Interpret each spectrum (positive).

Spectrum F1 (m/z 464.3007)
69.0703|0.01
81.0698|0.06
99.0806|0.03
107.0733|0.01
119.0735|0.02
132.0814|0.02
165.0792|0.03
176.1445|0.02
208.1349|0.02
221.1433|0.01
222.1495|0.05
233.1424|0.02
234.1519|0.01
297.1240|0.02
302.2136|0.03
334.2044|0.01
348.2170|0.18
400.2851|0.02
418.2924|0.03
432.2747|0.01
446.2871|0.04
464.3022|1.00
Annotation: Ion formula C26H42NO6+; adduct and structure open. Confidence 0.97. Observed at 611 s. CE 32.

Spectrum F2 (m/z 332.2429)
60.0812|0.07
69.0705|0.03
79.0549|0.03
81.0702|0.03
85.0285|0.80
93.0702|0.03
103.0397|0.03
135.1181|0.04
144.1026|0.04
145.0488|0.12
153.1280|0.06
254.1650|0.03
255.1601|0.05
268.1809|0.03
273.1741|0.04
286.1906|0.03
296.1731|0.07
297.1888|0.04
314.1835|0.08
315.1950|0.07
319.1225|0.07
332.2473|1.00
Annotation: Fragments are those of a acylcarnitine. Mass fits CAR 10:0;O, C17H33NO5, as [M+H]+. Observed at 604 s. CE 32.

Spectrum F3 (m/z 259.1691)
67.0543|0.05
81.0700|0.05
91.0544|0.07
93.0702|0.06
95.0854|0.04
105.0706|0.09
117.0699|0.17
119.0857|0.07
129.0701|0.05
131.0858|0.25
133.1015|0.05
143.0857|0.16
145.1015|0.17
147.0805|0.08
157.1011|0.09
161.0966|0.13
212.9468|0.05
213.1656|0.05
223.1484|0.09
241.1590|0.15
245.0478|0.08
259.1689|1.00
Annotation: Ion formula C17H23O2+; adduct and structure open. Confidence 1.00. Observed at 611 s. CE 32.

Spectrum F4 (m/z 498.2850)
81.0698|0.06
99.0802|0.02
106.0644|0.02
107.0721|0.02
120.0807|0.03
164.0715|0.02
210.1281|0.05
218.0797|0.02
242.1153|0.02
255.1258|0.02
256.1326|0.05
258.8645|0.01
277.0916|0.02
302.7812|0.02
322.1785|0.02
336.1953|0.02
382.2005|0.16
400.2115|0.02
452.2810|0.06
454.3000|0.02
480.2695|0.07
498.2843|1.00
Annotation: Ion formula C29H40NO6+; adduct and structure open. Confidence 0.98. Observed at 608 s. CE 32.

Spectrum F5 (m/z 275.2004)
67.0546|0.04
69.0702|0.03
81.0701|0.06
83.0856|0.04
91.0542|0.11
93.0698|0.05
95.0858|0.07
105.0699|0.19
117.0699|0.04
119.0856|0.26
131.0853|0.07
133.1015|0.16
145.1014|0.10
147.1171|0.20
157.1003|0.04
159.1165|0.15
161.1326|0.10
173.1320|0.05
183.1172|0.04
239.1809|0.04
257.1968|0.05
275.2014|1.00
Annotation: Ion formula C18H27O2+; adduct and structure open. Class: Fatty Acyls. Confidence 1.00. Observed at 612 s. CE 32.

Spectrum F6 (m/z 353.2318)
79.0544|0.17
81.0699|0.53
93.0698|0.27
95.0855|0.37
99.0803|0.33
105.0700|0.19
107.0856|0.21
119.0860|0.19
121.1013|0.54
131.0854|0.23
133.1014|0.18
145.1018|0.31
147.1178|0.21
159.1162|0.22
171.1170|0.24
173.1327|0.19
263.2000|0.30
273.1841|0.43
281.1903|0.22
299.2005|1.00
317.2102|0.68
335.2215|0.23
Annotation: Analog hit: 16,16-dimethyl Prostaglandin E1 | CCCCC(C)(C)C(O)C=CC1C(O)CC(=O)C1CCCCCCC(=O)O | [M+H]+ | delta -30.0470 | -C2H6. Formula C20H32O5, [M+H]+. The scaffold is a hypothesis. Observed at 610 s. CE 32.

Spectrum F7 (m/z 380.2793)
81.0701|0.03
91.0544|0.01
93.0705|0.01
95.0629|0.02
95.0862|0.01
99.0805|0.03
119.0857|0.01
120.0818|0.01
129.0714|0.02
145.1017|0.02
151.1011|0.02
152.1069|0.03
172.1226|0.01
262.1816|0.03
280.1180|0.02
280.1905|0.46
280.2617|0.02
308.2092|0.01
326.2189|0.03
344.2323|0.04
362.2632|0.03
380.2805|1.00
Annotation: Ion formula C22H38NO4+; adduct and structure open. Confidence 0.99. Observed at 607 s. CE 32.

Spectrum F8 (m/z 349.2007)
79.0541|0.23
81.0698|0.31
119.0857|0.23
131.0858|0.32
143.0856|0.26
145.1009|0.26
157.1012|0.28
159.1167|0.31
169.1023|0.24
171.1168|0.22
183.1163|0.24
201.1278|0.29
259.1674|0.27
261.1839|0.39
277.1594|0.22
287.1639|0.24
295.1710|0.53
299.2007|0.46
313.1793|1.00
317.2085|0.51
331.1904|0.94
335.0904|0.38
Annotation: Ion formula C20H29O5+; adduct and structure open. Confidence 1.00. Observed at 605 s. CE 32.

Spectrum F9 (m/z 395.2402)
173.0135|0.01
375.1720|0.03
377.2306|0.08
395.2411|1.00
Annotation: Ion formula C20H36NaO6+; adduct and structure open. Confidence 0.93. Observed at 605 s. CE 32.

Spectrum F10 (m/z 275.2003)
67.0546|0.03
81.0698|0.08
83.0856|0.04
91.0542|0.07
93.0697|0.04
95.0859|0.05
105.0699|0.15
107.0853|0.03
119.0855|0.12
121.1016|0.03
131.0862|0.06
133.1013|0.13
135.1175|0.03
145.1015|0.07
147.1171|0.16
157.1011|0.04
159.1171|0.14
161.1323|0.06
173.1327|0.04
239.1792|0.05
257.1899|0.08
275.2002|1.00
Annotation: Ion formula C18H27O2+; adduct and structure open. Class: Fatty Acyls. Confidence 1.00. Observed at 601 s. CE 32.

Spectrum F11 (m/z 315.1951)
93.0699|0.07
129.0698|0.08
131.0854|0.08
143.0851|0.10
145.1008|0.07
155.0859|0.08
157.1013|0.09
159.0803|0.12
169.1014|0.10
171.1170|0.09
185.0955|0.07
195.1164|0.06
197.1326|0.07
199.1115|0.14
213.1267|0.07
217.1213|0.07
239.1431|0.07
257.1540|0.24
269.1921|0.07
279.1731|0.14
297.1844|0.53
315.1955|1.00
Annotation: Ion formula C20H27O3+; adduct and structure open. Confidence 1.00. Observed at 608 s. CE 32.

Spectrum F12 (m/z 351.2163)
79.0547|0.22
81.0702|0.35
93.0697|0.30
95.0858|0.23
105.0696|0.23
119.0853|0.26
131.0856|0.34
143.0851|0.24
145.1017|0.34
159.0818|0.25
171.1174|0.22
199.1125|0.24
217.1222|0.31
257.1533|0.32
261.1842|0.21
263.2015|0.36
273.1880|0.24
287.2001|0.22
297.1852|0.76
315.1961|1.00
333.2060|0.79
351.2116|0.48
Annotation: Ion formula C20H31O5+; adduct and structure open. Confidence 1.00. Observed at 610 s. CE 32.

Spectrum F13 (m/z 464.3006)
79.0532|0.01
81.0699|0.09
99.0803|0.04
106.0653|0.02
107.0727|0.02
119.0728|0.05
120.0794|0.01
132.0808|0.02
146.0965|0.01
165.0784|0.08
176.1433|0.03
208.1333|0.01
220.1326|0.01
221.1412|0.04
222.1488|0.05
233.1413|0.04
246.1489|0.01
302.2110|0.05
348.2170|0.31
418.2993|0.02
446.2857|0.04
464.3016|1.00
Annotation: Ion formula C26H42NO6+; adduct and structure open. Confidence 0.97. Observed at 607 s. CE 32.

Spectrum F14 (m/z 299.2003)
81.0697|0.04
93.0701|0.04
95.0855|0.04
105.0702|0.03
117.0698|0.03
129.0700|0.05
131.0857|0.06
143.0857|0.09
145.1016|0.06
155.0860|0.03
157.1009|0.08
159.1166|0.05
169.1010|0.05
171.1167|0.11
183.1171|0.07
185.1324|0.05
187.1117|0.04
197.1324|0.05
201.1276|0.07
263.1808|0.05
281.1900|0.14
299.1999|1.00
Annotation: Ion formula C20H27O2+; adduct and structure open. Confidence 1.00. Observed at 605 s. CE 32.

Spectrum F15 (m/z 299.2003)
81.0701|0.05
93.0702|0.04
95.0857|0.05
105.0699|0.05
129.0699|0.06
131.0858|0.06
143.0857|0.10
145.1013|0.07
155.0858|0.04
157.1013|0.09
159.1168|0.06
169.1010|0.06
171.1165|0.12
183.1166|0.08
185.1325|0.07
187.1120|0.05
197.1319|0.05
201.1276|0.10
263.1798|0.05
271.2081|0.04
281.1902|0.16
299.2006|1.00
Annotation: Ion formula C20H27O2+; adduct and structure open. Confidence 1.00. Observed at 610 s. CE 32.

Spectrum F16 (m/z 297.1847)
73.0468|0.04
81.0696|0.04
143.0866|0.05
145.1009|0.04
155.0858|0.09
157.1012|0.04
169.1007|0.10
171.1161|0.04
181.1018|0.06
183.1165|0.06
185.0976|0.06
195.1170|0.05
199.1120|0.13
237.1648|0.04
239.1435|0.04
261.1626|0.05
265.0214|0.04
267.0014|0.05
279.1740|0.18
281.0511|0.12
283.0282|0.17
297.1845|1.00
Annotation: Ion formula C20H25O2+; adduct and structure open. Confidence 1.00. Observed at 600 s. CE 32.

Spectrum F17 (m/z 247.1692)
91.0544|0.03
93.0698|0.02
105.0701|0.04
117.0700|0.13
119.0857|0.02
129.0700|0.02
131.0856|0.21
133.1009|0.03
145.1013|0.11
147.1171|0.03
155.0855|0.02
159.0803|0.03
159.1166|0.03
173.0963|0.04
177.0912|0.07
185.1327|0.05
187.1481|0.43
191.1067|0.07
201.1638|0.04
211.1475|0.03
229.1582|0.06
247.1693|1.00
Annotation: Ion formula C16H23O2+; adduct and structure open. Confidence 1.00. Observed at 602 s. CE 32.

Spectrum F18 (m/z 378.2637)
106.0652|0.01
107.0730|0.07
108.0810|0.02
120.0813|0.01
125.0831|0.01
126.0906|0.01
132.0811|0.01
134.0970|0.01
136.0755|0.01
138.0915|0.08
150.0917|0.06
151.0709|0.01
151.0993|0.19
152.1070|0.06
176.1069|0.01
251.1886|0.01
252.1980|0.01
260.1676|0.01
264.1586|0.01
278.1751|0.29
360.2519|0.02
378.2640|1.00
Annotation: Ion formula C22H36NO4+; adduct and structure open. Confidence 0.98. Observed at 602 s. CE 32.

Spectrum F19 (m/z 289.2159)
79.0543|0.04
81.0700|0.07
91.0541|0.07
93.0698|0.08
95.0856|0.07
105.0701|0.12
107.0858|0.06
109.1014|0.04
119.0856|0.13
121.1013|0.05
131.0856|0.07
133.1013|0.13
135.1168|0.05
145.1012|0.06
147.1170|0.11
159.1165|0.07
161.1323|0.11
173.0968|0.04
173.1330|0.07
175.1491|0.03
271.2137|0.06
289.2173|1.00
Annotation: Ion formula C19H29O2+; adduct and structure open. Confidence 1.00. Observed at 611 s. CE 32.

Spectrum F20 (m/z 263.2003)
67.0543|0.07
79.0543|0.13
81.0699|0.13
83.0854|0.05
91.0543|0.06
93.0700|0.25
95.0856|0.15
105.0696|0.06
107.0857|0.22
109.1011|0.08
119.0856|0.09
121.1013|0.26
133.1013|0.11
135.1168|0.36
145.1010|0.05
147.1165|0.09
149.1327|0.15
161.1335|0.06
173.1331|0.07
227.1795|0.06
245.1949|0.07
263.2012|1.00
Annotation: Ion formula C17H27O2+; adduct and structure open. Confidence 1.00. Observed at 610 s. CE 32.

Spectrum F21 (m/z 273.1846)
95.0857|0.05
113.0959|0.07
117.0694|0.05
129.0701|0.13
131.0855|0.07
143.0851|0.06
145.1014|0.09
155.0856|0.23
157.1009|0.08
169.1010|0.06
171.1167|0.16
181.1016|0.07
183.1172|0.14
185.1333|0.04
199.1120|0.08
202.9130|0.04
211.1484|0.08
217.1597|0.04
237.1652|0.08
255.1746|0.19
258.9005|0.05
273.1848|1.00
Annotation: Ion formula C18H25O2+; adduct and structure open. Confidence 1.00. Observed at 607 s. CE 32.

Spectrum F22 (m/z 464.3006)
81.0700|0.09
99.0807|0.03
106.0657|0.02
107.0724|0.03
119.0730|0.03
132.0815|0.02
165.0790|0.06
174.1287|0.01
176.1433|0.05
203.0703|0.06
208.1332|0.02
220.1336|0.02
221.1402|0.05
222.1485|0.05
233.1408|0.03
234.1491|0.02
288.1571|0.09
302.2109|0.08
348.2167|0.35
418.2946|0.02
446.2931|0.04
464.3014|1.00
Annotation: Ion formula C26H42NO6+; adduct and structure open. Confidence 0.97. Observed at 602 s. CE 32.

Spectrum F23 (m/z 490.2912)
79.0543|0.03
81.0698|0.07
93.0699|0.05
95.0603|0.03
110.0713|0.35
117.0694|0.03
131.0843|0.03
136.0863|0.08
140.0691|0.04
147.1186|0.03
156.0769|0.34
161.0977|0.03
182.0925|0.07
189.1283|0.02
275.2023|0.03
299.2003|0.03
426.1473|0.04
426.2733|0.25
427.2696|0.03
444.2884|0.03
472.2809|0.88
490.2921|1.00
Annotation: Ion formula C26H40N3O6+; adduct and structure open. Confidence 0.99. Observed at 604 s. CE 32.

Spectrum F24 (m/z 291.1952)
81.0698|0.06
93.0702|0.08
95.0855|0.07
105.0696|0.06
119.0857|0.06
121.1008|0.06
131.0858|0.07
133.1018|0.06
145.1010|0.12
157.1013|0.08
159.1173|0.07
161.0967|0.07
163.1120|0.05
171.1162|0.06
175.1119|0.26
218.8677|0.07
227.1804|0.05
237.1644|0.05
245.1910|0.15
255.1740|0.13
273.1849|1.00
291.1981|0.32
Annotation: Ion formula C18H27O3+; adduct and structure open. Confidence 1.00. Observed at 611 s. CE 32.

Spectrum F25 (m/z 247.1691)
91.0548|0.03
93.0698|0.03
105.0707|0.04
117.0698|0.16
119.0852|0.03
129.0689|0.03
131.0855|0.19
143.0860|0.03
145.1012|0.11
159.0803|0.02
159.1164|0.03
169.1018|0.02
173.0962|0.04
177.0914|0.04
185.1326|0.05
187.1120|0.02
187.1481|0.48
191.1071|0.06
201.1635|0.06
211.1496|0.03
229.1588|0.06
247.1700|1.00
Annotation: Ion formula C16H23O2+; adduct and structure open. Confidence 1.00. Observed at 606 s. CE 32.

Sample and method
Instrument: Thermo Q Exactive HF-X Orbitrap
Sample metadata: run type: pooled QC; material: Seminal plasma; chromatography: Reversed phase; Acquity UPLC HSS T3 C18 (100 x 2.1mm, 1.8um)
Data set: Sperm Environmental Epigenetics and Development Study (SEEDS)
